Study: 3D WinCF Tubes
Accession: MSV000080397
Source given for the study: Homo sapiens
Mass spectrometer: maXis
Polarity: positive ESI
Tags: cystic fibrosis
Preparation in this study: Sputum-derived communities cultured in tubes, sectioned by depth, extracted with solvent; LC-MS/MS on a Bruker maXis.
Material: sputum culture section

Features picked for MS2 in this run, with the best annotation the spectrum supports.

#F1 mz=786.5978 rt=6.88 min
184.072:999; 605.555:113; 185.075:112; 86.092:67; 544.340:60 "C28H51NO7P+"; 117.092:53 "C6H13O2+"; 202.977:50; 395.259:49 "C26H35O3+"; 617.511:49 "C39H69O5+"; 137.133:47 "C10H17+"; 661.358:47; 95.081:45; 266.283:45 "C18H36N+"; 452.276:45 "C21H43NO7P+"; 337.943:44; 327.223:42; 252.261:42; 455.202:41; 415.129:40; 125.026:39; 369.352:39; 747.943:39.
-> Fragments are those of a phosphatidylcholine. Mass fits PC 36:2, C44H84NO8P, as [M+H]+. Only the total of carbons and double bonds is known.

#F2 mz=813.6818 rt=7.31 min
184.071:999; 207.996:145; 124.995:100; 673.606:82; 232.147:74; 605.547:72; 66.988:67; 168.039:67; 181.878:66; 340.297:66; 382.234:66; 185.073:65; 244.088:63; 186.069:61; 215.124:61; 629.556:61; 247.275:59; 353.301:59 "C22H41O3+"; 467.060:58; 157.041:57; 487.176:56; 186.019:55.
-> Lipid: SM 42:2;O2 (C47H93N2O6P, [M+H]+). Sum composition; the individual chains are not resolved.

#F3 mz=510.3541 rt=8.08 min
369.336:999 "C23H45O3+"; 370.340:605; 338.346:507; 508.577:198; 296.299:192; 138.064:179; 295.294:165; 339.350:140; 344.988:140; 85.100:131 "C6H13+"; 97.098:129; 312.291:129 "C19H38NO2+"; 173.016:127; 197.226:127 "C14H29+"; 117.091:123 "C6H13O2+"; 93.066:121; 109.103:119; 191.178:119 "C14H23+"; 194.095:115; 276.275:115; 115.110:113 "C7H15O+"; 265.074:111.
-> Fragments are those of a lysophosphatidylethanolamine. Mass fits LPE 20:0, C25H52NO7P, as [M+H]+. Branching and the place of the chain on the backbone are not determined.

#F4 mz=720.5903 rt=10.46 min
184.071:999; 577.519:276 "C37H69O4+"; 718.537:216; 578.517:197; 666.500:178; 605.545:176; 119.081:174; 143.150:163; 182.900:151; 135.118:147 "C10H15+"; 86.093:145; 717.599:132; 717.534:130; 233.165:126; 648.497:126 "C35H71NO7P+ (C5H12 lost)"; 256.257:124; 718.821:121; 585.226:119; 93.066:117; 542.484:117; 576.602:117 "C39H78NO+"; 50.067:115.
-> Lipid: PC O-32:0 (C40H82NO7P, [M+H]+). Only the total of carbons and double bonds is known.

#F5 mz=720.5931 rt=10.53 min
184.072:999; 313.269:128; 579.530:121 "C37H71O4+"; 99.117:119 "C7H15+"; 666.491:113; 718.709:111; 542.500:106; 663.344:104; 586.407:103; 125.002:102; 185.071:102; 483.533:99; 660.582:96; 541.506:95; 46.979:93; 79.051:93; 89.959:93; 239.258:93; 309.305:87; 120.980:80; 625.505:80; 718.524:79.
-> ether phosphatidylcholine; PC O-32:0; C40H82NO7P; [M+H]+.

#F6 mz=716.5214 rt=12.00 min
575.502:999 "C37H67O4+"; 577.499:365; 95.081:252; 576.506:191; 171.116:151 "C13H15+"; 578.504:142; 107.080:131; 184.069:123; 436.307:123 "C25H42NO5+"; 98.100:119; 454.293:115 "C21H45NO7P+"; 109.093:106; 217.114:106; 282.277:106 "C18H36NO+"; 337.274:106 "C21H37O3+"; 599.503:104; 304.793:102; 135.002:100; 659.502:100 "C37H72O7P+ (C2H3NO lost)"; 135.113:98; 712.585:97; 120.005:95.
-> The ion is C39H75NO8P+. Likely class: Glycerophospholipids.

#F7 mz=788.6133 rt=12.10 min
184.071:999; 786.555:164; 788.621:164 "C44H87NO8P+ precursor"; 185.075:161; 132.098:139; 786.632:108; 649.509:105 "C36H74O7P+"; 251.069:101; 491.361:100; 460.880:98; 785.620:98; 666.673:95; 605.543:93; 137.128:90; 786.691:90; 120.962:88; 177.126:86 "C12H17O+"; 524.369:86 "C26H55NO7P+"; 141.157:85; 543.491:85 "C33H68O3P+"; 647.534:85 "C37H76O6P+"; 785.546:81.
-> [M+H]+ of PC 36:1, C44H86NO8P (rule-based lipid annotation). Only the total of carbons and double bonds is known.

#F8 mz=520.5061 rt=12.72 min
264.265:999; 252.262:290; 265.268:261; 282.279:172 "C18H36NO+"; 270.312:107; 518.561:99; 271.309:94; 298.342:85; 107.094:81; 76.905:76; 158.148:74; 233.110:72; 361.004:72; 284.297:67; 182.808:65; 381.277:65; 148.009:63; 517.493:62; 242.295:58; 270.272:58; 227.840:56; 324.272:56.
-> Lipid: Cer 18:1;O2/16:0 (C34H67NO3, [M+H-H2O]+). Double-bond positions are not determined.
